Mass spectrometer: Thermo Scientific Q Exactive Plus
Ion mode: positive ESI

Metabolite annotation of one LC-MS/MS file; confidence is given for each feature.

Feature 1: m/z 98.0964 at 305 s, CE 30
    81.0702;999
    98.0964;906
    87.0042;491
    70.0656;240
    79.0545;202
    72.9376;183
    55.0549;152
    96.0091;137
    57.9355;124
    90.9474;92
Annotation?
Composition C6H12N+; not identified further. Confidence 0.99.
Peak assignments: 55.0549 C4H7+; 70.0656 C4H8N+; 81.0702 C6H9+; 98.0964 precursor

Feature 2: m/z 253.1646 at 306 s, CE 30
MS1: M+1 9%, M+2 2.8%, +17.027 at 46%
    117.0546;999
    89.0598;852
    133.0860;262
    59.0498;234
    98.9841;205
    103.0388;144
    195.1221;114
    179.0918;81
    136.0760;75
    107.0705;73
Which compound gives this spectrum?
Ion C11H25O6+, likely [M+H]+ of C11H24O6; structure open. Confidence 0.97.
Peak assignments: 59.0498 C3H7O+; 89.0598 C4H9O2+; 103.0388 C4H7O3+; 107.0705 C4H11O3+; 117.0546 C5H9O3+; 179.0918 C7H15O5+; 195.1221 C8H19O5+

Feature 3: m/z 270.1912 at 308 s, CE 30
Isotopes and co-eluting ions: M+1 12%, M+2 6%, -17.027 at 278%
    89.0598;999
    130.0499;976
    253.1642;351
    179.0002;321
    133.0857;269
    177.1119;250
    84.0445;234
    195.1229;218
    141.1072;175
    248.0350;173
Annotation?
Composition C11H28NO6+; not identified further. Confidence 0.97.
Peak assignments: 89.0598 C4H9O2+; 177.1119 C8H17O4+; 195.1229 C8H19O5+; 253.1642 C11H25O6+

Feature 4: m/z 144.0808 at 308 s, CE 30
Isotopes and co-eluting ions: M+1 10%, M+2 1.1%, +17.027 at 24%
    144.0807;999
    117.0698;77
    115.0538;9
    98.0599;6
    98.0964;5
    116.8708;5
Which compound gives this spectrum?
Composition C10H10N+; not identified further. Confidence 1.00.
Peak assignments: 115.0538 C9H7+; 117.0698 C9H9+; 144.0807 precursor

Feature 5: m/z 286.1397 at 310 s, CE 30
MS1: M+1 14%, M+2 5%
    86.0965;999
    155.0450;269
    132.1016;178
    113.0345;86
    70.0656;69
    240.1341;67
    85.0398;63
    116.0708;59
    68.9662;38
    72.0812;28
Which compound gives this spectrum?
Ion C12H20N3O5+, likely [M+H]+ of C12H19N3O5; structure open. Confidence 0.92.
Possible structures for C12H19N3O5 [M+H]+ (probability): CC(C)CC(NC(=O)CCC1NC(=O)NC1=O)C(=O)O, p=0.26; other, p=0.74
Peak assignments: 70.0656 C4H8N+; 85.0398 C3H5N2O+; 86.0965 C5H12N+; 113.0345 C4H5N2O2+; 116.0708 C5H10NO2+; 132.1016 C6H14NO2+; 155.0450 C6H7N2O3+; 240.1341 C11H18N3O3+

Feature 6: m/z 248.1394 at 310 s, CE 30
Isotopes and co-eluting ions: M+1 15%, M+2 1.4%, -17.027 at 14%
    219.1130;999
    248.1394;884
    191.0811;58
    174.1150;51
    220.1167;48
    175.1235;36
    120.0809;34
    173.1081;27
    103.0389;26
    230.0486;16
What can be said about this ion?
Composition C13H18N3O2+; not identified further. This ion alone may not settle the call. Confidence 0.96.
Peak assignments: 191.0811 C10H11N2O2+; 219.1130 C12H15N2O2+; 248.1394 precursor

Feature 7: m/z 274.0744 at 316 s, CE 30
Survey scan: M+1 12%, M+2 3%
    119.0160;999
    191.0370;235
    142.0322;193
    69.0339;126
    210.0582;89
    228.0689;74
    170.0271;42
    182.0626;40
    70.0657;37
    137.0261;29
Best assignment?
Tentative composition C11H16NO5S+. Confidence 0.83.
Peak assignments: 69.0339 C4H5O+; 119.0160 C4H7O2S+; 142.0322 C6H8NOS+; 170.0271 C7H8NO2S+; 191.0370 C7H11O4S+; 210.0582 C10H12NO2S+; 228.0689 C10H14NO3S+

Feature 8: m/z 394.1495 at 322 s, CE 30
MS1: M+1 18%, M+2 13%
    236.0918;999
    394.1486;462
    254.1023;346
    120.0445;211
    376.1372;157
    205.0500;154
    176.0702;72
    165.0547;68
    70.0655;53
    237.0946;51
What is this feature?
Tentative composition C19H24NO8+. Confidence 0.50.
Peak assignments: 70.0655 C4H8N+; 120.0445 C7H6NO+; 165.0547 C9H9O3+; 176.0702 C10H10NO2+; 205.0500 C11H9O4+; 236.0918 C12H14NO4+; 254.1023 C12H16NO5+; 394.1486 precursor

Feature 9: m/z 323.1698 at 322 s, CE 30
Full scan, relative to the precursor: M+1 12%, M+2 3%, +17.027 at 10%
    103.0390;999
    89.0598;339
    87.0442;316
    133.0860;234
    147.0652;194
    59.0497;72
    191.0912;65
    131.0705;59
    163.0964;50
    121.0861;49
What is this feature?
Composition C14H27O8+; not identified further. Confidence 1.00.
Possible structures for C14H26O8 [M+H]+ (probability): 1,4,7,10,13,16,19-heptaoxacyclohenicosan-2-one, O=C1COCCOCCOCCOCCOCCOCCO1, p=0.43; other, p=0.57
Peak assignments: 59.0497 C3H7O+; 87.0442 C4H7O2+; 89.0598 C4H9O2+; 103.0390 C4H7O3+; 121.0861 C5H13O3+; 131.0705 C6H11O3+; 147.0652 C6H11O4+; 163.0964 C7H15O4+; 191.0912 C8H15O5+

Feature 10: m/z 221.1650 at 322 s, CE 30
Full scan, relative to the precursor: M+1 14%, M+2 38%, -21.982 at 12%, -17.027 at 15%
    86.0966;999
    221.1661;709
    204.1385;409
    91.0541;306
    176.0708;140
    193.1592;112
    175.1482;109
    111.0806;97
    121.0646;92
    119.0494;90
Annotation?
Ion C13H21N2O+, likely [M+H]+ of C13H20N2O; structure open. Confidence 0.93.
Possible structures for C13H20N2O [M+H]+ (probability): N-(5-aminopentyl)-2-phenylacetamide, NCCCCCNC(=O)Cc1ccccc1 (in silico), p=0.23; other, p=0.77
Peak assignments: 86.0966 C5H12N+; 91.0541 C7H7+; 111.0806 C7H11O+; 119.0494 C8H7O+; 121.0646 C8H9O+; 204.1385 C13H18NO+; 221.1661 precursor

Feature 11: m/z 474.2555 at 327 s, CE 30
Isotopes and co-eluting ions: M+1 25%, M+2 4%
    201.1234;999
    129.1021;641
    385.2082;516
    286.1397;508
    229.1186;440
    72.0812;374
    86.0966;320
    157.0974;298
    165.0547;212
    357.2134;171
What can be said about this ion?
Ion C20H36N5O8+, likely [M+H]+ of C20H35N5O8; structure open. Confidence 0.97.
Peak assignments: 72.0812 C4H10N+; 86.0966 C5H12N+; 129.1021 C6H13N2O+; 157.0974 C7H13N2O2+; 165.0547 C9H9O3+; 201.1234 C9H17N2O3+; 229.1186 C10H17N2O4+; 286.1397 C12H20N3O5+; 357.2134 C16H29N4O5+; 385.2082 C17H29N4O6+

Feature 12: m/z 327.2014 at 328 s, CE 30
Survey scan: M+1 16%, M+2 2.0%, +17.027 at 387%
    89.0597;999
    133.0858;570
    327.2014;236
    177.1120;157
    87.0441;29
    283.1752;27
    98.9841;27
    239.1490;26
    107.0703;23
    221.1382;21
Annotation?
Composition C14H31O8+; not identified further. Confidence 1.00.
Peak assignments: 89.0597 C4H9O2+; 177.1120 C8H17O4+; 327.2014 precursor

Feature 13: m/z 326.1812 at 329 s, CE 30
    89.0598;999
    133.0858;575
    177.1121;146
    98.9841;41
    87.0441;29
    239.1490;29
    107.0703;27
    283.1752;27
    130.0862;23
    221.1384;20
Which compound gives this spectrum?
Composition C13H28NO8+; not identified further. Confidence 0.92.
Peak assignments: 89.0598 C4H9O2+; 177.1121 C8H17O4+

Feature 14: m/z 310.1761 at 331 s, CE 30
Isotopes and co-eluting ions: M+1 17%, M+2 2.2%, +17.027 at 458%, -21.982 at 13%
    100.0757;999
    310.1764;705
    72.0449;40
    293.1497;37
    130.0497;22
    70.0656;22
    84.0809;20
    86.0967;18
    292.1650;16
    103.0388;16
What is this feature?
Tentative composition C15H24N3O4+. Confidence 0.66.
Possible structures (probability): 2-amino-4-methoxy-5-(3-morpholin-4-ylpropoxy)benzamide, COc1cc(N)c(C(N)=O)cc1OCCCN1CCOCC1 as [M+H]+, p=0.10; 2-[(2-morpholin-4-ylacetyl)amino]-3-phenylpropanoic acid, O=C(CN1CCOCC1)NC(Cc1ccccc1)C(=O)O as [M+NH4]+, p=0.09; other, p=0.81
Peak assignments: 72.0449 C3H6NO+; 100.0757 C5H10NO+; 310.1764 precursor

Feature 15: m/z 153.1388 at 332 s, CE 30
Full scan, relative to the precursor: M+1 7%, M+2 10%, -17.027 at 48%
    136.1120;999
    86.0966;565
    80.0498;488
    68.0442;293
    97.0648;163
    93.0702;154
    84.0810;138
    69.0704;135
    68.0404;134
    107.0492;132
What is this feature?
Composition C9H17N2+; not identified further. Confidence 1.00.
Peak assignments: 69.0704 C5H9+; 80.0498 C5H6N+; 84.0810 C5H10N+; 86.0966 C5H12N+; 93.0702 C7H9+; 136.1120 C9H14N+

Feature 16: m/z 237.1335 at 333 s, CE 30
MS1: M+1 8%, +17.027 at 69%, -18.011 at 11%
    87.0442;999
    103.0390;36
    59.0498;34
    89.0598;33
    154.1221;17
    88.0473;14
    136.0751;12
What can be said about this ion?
Ion C10H21O6+, likely [M+H]+ of C10H20O6; structure open. Confidence 1.00.
Peak assignments: 87.0442 C4H7O2+

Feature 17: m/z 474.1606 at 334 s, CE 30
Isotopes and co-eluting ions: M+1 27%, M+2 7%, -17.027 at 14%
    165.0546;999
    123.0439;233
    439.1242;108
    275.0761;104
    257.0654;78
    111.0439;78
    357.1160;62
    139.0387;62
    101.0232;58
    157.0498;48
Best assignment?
Ion C20H28NO12+; neutral C20H24O12, RDBE 9; structure open.
Peak assignments: 101.0232 C4H5O3+; 111.0439 C6H7O2+; 123.0439 C7H7O2+; 139.0387 C7H7O3+; 157.0498 C7H9O4+; 165.0546 C9H9O3+; 257.0654 C11H13O7+; 275.0761 C11H15O8+; 439.1242 C20H23O11+

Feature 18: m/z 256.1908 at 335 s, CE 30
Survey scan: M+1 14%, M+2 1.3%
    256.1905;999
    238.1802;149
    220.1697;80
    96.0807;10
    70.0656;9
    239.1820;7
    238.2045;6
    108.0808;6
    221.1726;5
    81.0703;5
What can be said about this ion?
Ion C14H26NO3+, likely [M+H]+ of C14H25NO3; structure open. Confidence 0.88.
Peak assignments: 70.0656 C4H8N+; 96.0807 C6H10N+; 220.1697 C14H22NO+; 238.1802 C14H24NO2+; 256.1905 precursor

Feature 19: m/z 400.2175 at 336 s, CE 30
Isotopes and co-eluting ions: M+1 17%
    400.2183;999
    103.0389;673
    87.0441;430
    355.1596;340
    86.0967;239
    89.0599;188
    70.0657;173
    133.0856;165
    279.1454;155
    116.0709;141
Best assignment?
Tentative composition C16H34NO10+. Confidence 0.75.
Peak assignments: 87.0441 C4H7O2+; 89.0599 C4H9O2+; 103.0389 C4H7O3+; 279.1454 C15H21NO4+•; 355.1596 C14H27O10+; 400.2183 precursor

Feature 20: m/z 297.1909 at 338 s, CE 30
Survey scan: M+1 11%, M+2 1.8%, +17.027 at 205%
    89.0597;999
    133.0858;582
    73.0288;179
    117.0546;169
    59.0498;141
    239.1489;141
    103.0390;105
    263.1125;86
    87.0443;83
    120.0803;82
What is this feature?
Composition C13H29O7+; not identified further. Confidence 1.00.
Peak assignments: 59.0498 C3H7O+; 73.0288 C3H5O2+; 87.0443 C4H7O2+; 89.0597 C4H9O2+; 103.0390 C4H7O3+; 117.0546 C5H9O3+; 239.1489 C10H23O6+

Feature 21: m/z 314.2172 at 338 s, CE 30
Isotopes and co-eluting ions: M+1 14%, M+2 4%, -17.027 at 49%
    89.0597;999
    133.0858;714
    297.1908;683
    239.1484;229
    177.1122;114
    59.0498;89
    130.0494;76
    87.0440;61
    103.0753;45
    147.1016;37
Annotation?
Ion C13H32NO7+, likely [M+NH4]+ of C13H28O7; structure open. Confidence 0.98.
Possible structures for C13H28O7 [M+NH4]+ (probability): hexaethylene glycol monomethyl ether, COCCOCCOCCOCCOCCOCCO, p=0.30; OCCCOCCOCCOCCOCCOCCO, p=0.25; CC(O)COCCOCCOCCOCCOCCO, p=0.07; other, p=0.38
Peak assignments: 59.0498 C3H7O+; 87.0440 C4H7O2+; 89.0597 C4H9O2+; 103.0753 C5H11O2+; 239.1484 C10H23O6+; 297.1908 C13H29O7+

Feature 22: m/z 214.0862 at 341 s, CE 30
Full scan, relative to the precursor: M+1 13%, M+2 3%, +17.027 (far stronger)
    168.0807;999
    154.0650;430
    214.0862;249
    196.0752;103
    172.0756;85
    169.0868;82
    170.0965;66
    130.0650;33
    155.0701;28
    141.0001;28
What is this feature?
Composition C13H12NO2+; not identified further. Confidence 1.00.
Peak assignments: 154.0650 C11H8N+; 168.0807 C12H10N+; 170.0965 C12H12N+; 172.0756 C11H10NO+; 196.0752 C13H10NO+; 214.0862 precursor

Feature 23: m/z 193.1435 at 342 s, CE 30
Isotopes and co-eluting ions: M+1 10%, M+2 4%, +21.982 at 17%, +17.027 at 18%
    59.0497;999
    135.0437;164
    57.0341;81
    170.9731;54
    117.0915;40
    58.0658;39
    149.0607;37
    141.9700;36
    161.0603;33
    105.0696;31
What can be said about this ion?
Ion C9H21O4+, likely [M+H]+ of C9H20O4; structure open. Likely class: Organooxygen compounds. Confidence 0.99.
Possible structures for C9H20O4 [M+H]+ (probability): 2-[2-(2-hydroxypropoxy)propoxy]propan-1-ol, CC(O)COC(C)COC(C)CO, p=0.34; 3-[3-(3-hydroxypropoxy)propoxy]propan-1-ol, OCCCOCCCOCCCO, p=0.28; 1-[2-(2-hydroxypropoxy)propoxy]propan-2-ol, CC(O)COCC(C)OCC(C)O, p=0.05; other, p=0.33
Peak assignments: 57.0341 C3H5O+; 59.0497 C3H7O+

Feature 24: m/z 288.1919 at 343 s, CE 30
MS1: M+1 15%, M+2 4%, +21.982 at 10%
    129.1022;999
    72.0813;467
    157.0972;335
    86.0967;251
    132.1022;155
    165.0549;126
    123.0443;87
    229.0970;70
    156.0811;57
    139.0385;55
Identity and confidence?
Ion C13H26N3O4+, likely [M+H]+ of C13H25N3O4; structure open. Confidence 0.98.
Possible structures for C13H25N3O4 [M+H]+ (probability): Gly-Val-Leu, CC(C)CC(NC(=O)C(NC(=O)CN)C(C)C)C(=O)O, p=0.32; Gly-Val-Ile, CCC(C)C(NC(=O)C(NC(=O)CN)C(C)C)C(=O)O, p=0.07; other, p=0.61
Peak assignments: 72.0813 C4H10N+; 86.0967 C5H12N+; 123.0443 C7H7O2+; 129.1022 C6H13N2O+; 132.1022 C6H14NO2+; 139.0385 C7H7O3+; 156.0811 C11H10N+; 157.0972 C7H13N2O2+

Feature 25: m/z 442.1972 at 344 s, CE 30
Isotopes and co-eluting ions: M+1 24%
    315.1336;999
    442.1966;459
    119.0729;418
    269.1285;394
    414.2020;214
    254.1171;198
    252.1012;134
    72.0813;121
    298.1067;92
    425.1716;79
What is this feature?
Ion C23H28N3O6+, likely [M+H]+ of C23H27N3O6; structure open. Confidence 0.99.
Possible structures for C23H27N3O6 [M+H]+ (probability): CC(C)C1NC(=O)C(N)Cc2ccc(O)c(c2)Oc2ccc(cc2)CC(C(=O)O)NC1=O (in silico), p=0.17; other, p=0.83
Peak assignments: 72.0813 C4H10N+; 119.0729 C8H9N+•; 252.1012 C16H14NO2+; 254.1171 C16H16NO2+; 269.1285 C16H17N2O2+; 298.1067 C17H16NO4+; 315.1336 C17H19N2O4+; 414.2020 C22H28N3O5+; 425.1716 C23H25N2O6+; 442.1966 precursor

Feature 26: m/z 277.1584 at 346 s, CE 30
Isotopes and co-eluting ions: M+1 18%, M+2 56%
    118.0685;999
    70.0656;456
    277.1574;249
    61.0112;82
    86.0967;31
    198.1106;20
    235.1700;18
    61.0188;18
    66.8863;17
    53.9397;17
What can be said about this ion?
Ion C12H25N2O3S+, likely [M+H]+ of C12H24N2O3S; structure open. Confidence 1.00.
Peak assignments: 61.0112 C2H5S+; 70.0656 C4H8N+; 118.0685 C5H12NS+; 277.1574 precursor

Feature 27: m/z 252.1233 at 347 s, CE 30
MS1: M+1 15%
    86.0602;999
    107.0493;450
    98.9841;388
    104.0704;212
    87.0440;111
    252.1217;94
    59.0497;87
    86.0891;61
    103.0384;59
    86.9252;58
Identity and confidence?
Ion C13H18NO4+, likely [M+H]+ of C13H17NO4; structure open. Confidence 0.94.
Possible structures for C13H17NO4 [M+H]+ (probability): O=C(O)CCCNC(=O)CCc1ccc(O)cc1 (in silico), p=0.21; other, p=0.79
Peak assignments: 59.0497 C3H7O+; 86.0602 C4H8NO+; 87.0440 C4H7O2+; 103.0384 C4H7O3+; 104.0704 C4H10NO2+; 107.0493 C7H7O+; 252.1217 precursor

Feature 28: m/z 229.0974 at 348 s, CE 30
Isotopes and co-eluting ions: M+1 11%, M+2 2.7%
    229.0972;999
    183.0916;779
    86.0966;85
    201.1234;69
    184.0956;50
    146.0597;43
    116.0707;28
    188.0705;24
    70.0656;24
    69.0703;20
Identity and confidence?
Tentative composition C13H13N2O2+. Confidence 0.76.
Possible structures for C13H12N2O2 [M+H]+ (probability): CC1=NC(C(=O)O)Cc2c1[nH]c1ccccc21, p=0.32; other, p=0.68
Peak assignments: 146.0597 C9H8NO+; 183.0916 C12H11N2+; 229.0972 precursor

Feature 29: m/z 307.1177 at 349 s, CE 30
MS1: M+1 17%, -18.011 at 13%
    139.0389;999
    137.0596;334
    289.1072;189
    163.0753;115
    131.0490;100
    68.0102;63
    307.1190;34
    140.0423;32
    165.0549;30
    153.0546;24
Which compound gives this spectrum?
Ion C16H19O6+, likely [M+H]+ of C16H18O6; structure open. Confidence 0.98.
Possible structures for C16H18O6 [M+H]+ (probability): COc1cc(CC(O)Cc2c(O)cc(O)cc2O)ccc1O (in silico), p=0.18; COc1ccc(C(CCO)c2c(O)cc(O)cc2O)cc1O, p=0.05; other, p=0.77
Peak assignments: 131.0490 C9H7O+; 137.0596 C8H9O2+; 139.0389 C7H7O3+; 163.0753 C10H11O2+; 289.1072 C16H17O5+; 307.1190 precursor

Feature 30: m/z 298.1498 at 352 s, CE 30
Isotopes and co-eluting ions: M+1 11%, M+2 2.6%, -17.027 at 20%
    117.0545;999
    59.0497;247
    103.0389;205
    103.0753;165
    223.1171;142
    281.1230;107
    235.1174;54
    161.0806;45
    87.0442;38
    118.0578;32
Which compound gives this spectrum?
Composition C11H24NO8+; not identified further. Likely class: Carboxylic acids and derivatives. Confidence 1.00.
Peak assignments: 59.0497 C3H7O+; 103.0389 C4H7O3+; 103.0753 C5H11O2+; 117.0545 C5H9O3+; 161.0806 C7H13O4+; 223.1171 C9H19O6+; 235.1174 C10H19O6+; 281.1230 C11H21O8+
